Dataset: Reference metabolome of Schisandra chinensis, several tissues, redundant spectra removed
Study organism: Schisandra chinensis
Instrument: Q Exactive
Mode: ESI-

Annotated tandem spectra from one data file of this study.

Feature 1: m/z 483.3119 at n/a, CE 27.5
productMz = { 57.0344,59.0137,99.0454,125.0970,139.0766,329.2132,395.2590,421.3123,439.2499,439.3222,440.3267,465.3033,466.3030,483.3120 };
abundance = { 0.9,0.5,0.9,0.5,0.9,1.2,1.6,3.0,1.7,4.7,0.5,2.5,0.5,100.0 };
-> Ion formula C30H43O5-; adduct and structure open.
Peak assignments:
- 57.0344 C3H5O-
- 59.0137 C2H3O2-
- 99.0454 C5H7O2-
- 125.0970 C8H13O-
- 139.0766 C8H11O2-
- 329.2132 C21H29O3-
- 395.2590 C26H35O3- loss of C4H8O2
- 421.3123 C29H41O2- loss of CH2O3
- 439.2499 C27H35O5- loss of C3H8
- 439.3222 C29H43O3- loss of CO2
- 465.3033 C30H41O4- loss of H2O
- 483.3120 C30H43O5- (precursor)

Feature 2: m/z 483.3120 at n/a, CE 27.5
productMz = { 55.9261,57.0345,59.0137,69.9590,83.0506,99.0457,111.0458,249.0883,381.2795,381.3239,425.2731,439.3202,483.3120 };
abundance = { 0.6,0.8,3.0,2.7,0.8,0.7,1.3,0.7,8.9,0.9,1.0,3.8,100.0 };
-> Ion formula C30H43O5-; adduct and structure open.
Peak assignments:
- 57.0345 C3H5O-
- 59.0137 C2H3O2-
- 83.0506 C5H7O-
- 99.0457 C5H7O2-
- 111.0458 C6H7O2-
- 381.2795 C26H37O2-
- 483.3120 C30H43O5- (precursor)

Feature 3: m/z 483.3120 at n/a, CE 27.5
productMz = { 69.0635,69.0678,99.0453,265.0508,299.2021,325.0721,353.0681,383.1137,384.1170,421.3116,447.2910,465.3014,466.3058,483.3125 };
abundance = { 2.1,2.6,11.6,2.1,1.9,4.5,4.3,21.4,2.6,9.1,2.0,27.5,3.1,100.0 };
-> Ion formula C30H43O5-; adduct and structure open.
Peak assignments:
- 99.0453 C5H7O2-
- 299.2021 C20H27O2-
- 421.3116 C29H41O2- loss of CH2O3
- 447.2910 C30H39O3- loss of 2 H2O
- 465.3014 C30H41O4- loss of H2O
- 483.3125 C30H43O5- (precursor)

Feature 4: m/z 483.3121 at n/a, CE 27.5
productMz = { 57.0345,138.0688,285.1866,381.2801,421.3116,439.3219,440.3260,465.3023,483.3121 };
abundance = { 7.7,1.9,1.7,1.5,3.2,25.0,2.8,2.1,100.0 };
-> Ion formula C30H43O5-; adduct and structure open.
Peak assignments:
- 57.0345 C3H5O-
- 285.1866 C19H25O2-
- 381.2801 C26H37O2-
- 421.3116 C29H41O2- loss of CH2O3
- 439.3219 C29H43O3- loss of CO2
- 465.3023 C30H41O4- loss of H2O
- 483.3121 C30H43O5- (precursor)

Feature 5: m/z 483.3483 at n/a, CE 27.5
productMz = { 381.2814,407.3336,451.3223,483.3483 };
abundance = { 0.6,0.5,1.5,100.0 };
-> Ion C31H47O4-, likely [M-H]- of C31H48O4; structure open.
Ranked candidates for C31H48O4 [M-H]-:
- COC1CC2(C)C(CCC3(C)C2CC=C2C4CC(C)(C)CCC4(C(=O)O)CCC23C)C(C)(C)C1=O: 15%
- COC1CC2(C)C(=CCC3C4(C)CCC(C)C(C)(C=O)C4CCC32C)C2CC(C)CCC12C(=O)O: 6%
- not listed: 79%
Peak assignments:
- 381.2814 C26H37O2-
- 407.3336 C29H43O- loss of C2H4O3
- 451.3223 C30H43O3- loss of CH4O
- 483.3483 C31H47O4- (precursor)

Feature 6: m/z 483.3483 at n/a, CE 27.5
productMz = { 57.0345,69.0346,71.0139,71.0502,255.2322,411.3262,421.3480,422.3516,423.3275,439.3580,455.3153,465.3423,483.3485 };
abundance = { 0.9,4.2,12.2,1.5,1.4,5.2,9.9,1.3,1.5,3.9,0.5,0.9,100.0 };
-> Ion formula C31H47O4-; adduct and structure open.
Peak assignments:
- 57.0345 C3H5O-
- 69.0346 C4H5O-
- 71.0139 C3H3O2-
- 71.0502 C4H7O-
- 421.3480 C30H45O- loss of CH2O3
- 423.3275 C29H43O2- loss of C2H4O2
- 439.3580 C30H47O2- loss of CO2
- 483.3485 C31H47O4- (precursor)

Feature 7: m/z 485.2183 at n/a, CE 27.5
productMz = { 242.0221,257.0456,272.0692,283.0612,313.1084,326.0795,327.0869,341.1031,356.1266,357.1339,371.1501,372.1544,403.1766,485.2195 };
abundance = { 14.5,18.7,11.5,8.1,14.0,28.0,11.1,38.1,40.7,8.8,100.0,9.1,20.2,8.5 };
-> Ion C27H33O8-, likely [M-H]- of C27H34O8; structure open.
Ranked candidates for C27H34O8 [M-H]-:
- schisantherin F, CC=C(C)C(=O)Oc1c(OC)c(OC)cc2c1-c1c(cc(O)c(OC)c1OC)C(O)C(C)C(C)C2: 10%
- not listed: 90%
Peak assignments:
- 257.0456 C14H9O5-
- 272.0692 C15H12O5-•
- 283.0612 C16H11O5-
- 313.1084 C18H17O5-
- 326.0795 C18H14O6-•
- 341.1031 C19H17O6-
- 356.1266 C20H20O6-•
- 357.1339 C20H21O6-
- 371.1501 C21H23O6-
- 403.1766 C22H27O7- loss of C5H6O
- 485.2195 C27H33O8- (precursor)

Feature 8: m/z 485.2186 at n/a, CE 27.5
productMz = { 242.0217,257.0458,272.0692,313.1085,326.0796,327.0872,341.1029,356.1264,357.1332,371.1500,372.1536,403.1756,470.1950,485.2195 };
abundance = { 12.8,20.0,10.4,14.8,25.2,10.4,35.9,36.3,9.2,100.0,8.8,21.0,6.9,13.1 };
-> Ion C27H33O8-, likely [M-H]- of C27H34O8; structure open.
Ranked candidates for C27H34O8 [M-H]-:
- schisantherin F, CC=C(C)C(=O)Oc1c(OC)c(OC)cc2c1-c1c(cc(O)c(OC)c1OC)C(O)C(C)C(C)C2: 10%
- not listed: 90%
Peak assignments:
- 257.0458 C14H9O5-
- 272.0692 C15H12O5-•
- 313.1085 C18H17O5-
- 326.0796 C18H14O6-•
- 327.0872 C18H15O6-
- 341.1029 C19H17O6-
- 356.1264 C20H20O6-•
- 371.1500 C21H23O6-
- 485.2195 C27H33O8- (precursor)

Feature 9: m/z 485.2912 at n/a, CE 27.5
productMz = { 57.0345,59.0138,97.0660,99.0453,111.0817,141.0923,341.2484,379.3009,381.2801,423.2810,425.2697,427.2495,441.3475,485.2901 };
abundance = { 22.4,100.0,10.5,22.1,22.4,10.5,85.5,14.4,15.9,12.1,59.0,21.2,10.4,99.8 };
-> Ion formula C29H41O6-; adduct and structure open.
Peak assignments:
- 57.0345 C3H5O-
- 59.0138 C2H3O2-
- 97.0660 C6H9O-
- 99.0453 C5H7O2-
- 111.0817 C7H11O-
- 141.0923 C8H13O2-
- 341.2484 C23H33O2-
- 379.3009 C27H39O-
- 381.2801 C26H37O2-
- 425.2697 C27H37O4- loss of C2H4O2
- 427.2495 C26H35O5- loss of C3H6O
- 485.2901 C29H41O6- (precursor)

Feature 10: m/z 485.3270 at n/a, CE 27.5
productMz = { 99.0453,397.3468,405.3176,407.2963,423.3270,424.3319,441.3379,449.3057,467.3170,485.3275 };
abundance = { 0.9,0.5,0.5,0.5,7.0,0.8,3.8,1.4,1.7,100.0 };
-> Ion formula C30H45O5-; adduct and structure open.
Peak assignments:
- 99.0453 C5H7O2-
- 405.3176 C29H41O- loss of CH4O4
- 407.2963 C28H39O2- loss of C2H6O3
- 423.3270 C29H43O2- loss of CH2O3
- 441.3379 C29H45O3- loss of CO2
- 449.3057 C30H41O3- loss of 2 H2O
- 467.3170 C30H43O4- loss of H2O
- 485.3275 C30H45O5- (precursor)

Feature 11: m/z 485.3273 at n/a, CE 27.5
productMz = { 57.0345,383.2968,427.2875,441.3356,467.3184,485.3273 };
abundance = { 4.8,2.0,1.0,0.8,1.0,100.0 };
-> Ion formula C30H45O5-; adduct and structure open.
Peak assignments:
- 57.0345 C3H5O-
- 383.2968 C26H39O2-
- 427.2875 C27H39O4- loss of C3H6O
- 467.3184 C30H43O4- loss of H2O
- 485.3273 C30H45O5- (precursor)

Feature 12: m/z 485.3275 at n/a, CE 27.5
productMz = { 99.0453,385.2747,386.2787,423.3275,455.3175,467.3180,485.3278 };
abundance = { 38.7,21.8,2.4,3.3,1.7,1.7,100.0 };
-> Ion formula C30H45O5-; adduct and structure open. Class: Prenol lipids.
Peak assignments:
- 99.0453 C5H7O2-
- 385.2747 C25H37O3-
- 423.3275 C29H43O2- loss of CH2O3
- 455.3175 C29H43O4- loss of CH2O
- 467.3180 C30H43O4- loss of H2O
- 485.3278 C30H45O5- (precursor)

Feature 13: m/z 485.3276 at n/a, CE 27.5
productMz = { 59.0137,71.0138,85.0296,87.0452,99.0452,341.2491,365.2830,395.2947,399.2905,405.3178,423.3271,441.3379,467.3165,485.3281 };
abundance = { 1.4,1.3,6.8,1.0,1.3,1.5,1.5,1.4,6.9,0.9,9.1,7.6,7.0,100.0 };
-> Precursor ion composition C30H45O5-; no structure assigned.
Peak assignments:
- 59.0137 C2H3O2-
- 71.0138 C3H3O2-
- 85.0296 C4H5O2-
- 87.0452 C4H7O2-
- 99.0452 C5H7O2-
- 341.2491 C23H33O2-
- 399.2905 C26H39O3- loss of C4H6O2
- 405.3178 C29H41O- loss of CH4O4
- 423.3271 C29H43O2- loss of CH2O3
- 441.3379 C29H45O3- loss of CO2
- 467.3165 C30H43O4- loss of H2O
- 485.3281 C30H45O5- (precursor)

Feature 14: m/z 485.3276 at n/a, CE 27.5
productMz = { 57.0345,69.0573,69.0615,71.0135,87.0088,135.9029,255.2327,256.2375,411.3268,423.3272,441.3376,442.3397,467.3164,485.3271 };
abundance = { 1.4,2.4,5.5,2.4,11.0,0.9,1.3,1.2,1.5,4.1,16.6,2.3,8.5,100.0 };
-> Ion formula C30H45O5-; adduct and structure open.
Peak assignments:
- 57.0345 C3H5O-
- 71.0135 C3H3O2-
- 87.0088 C3H3O3-
- 255.2327 C16H31O2-
- 411.3268 C28H43O2- loss of C2H2O3
- 423.3272 C29H43O2- loss of CH2O3
- 441.3376 C29H45O3- loss of CO2
- 467.3164 C30H43O4- loss of H2O
- 485.3271 C30H45O5- (precursor)

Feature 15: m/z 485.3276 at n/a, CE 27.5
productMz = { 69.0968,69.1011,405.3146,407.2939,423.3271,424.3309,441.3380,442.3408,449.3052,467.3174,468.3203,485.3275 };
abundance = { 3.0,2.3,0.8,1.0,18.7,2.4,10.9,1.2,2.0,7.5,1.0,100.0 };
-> Ion formula C30H45O5-; adduct and structure open.
Peak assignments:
- 423.3271 C29H43O2- loss of CH2O3
- 441.3380 C29H45O3- loss of CO2
- 467.3174 C30H43O4- loss of H2O
- 485.3275 C30H45O5- (precursor)

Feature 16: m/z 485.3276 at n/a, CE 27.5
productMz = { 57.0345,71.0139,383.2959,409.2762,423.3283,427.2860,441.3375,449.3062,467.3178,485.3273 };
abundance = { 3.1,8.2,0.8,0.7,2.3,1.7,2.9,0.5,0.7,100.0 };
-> Ion formula C30H45O5-; adduct and structure open. Class: Prenol lipids.
Peak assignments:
- 57.0345 C3H5O-
- 71.0139 C3H3O2-
- 383.2959 C26H39O2-
- 409.2762 C27H37O3- loss of C3H8O2
- 423.3283 C29H43O2- loss of CH2O3
- 427.2860 C27H39O4- loss of C3H6O
- 441.3375 C29H45O3- loss of CO2
- 449.3062 C30H41O3- loss of 2 H2O
- 467.3178 C30H43O4- loss of H2O
- 485.3273 C30H45O5- (precursor)

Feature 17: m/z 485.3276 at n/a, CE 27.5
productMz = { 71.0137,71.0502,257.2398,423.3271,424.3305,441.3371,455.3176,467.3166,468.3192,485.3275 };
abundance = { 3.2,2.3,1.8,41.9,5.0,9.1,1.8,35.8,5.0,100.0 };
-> Ion formula C30H45O5-; adduct and structure open.
Peak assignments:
- 71.0137 C3H3O2-
- 71.0502 C4H7O-
- 423.3271 C29H43O2- loss of CH2O3
- 441.3371 C29H45O3- loss of CO2
- 455.3176 C29H43O4- loss of CH2O
- 467.3166 C30H43O4- loss of H2O
- 485.3275 C30H45O5- (precursor)

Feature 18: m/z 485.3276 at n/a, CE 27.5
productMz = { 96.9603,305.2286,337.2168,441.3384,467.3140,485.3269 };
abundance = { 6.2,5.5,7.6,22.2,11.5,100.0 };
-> Ion formula C30H45O5-; adduct and structure open.
Peak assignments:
- 305.2286 C23H29-
- 337.2168 C23H29O2-
- 441.3384 C29H45O3- loss of CO2
- 485.3269 C30H45O5- (precursor)

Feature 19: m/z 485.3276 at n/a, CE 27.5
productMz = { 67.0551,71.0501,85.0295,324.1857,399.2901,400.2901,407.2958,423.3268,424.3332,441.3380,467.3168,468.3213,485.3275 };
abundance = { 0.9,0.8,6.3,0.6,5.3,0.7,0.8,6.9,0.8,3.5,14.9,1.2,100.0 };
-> Ion formula C30H45O5-; adduct and structure open.
Peak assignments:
- 67.0551 C5H7-
- 71.0501 C4H7O-
- 85.0295 C4H5O2-
- 399.2901 C26H39O3- loss of C4H6O2
- 407.2958 C28H39O2- loss of C2H6O3
- 423.3268 C29H43O2- loss of CH2O3
- 441.3380 C29H45O3- loss of CO2
- 467.3168 C30H43O4- loss of H2O
- 485.3275 C30H45O5- (precursor)

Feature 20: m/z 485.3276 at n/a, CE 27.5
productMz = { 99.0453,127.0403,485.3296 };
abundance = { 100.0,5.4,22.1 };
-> Ion formula C30H45O5-; adduct and structure open. Class: Prenol lipids.
Peak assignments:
- 99.0453 C5H7O2-
- 127.0403 C6H7O3-
- 485.3296 C30H45O5- (precursor)
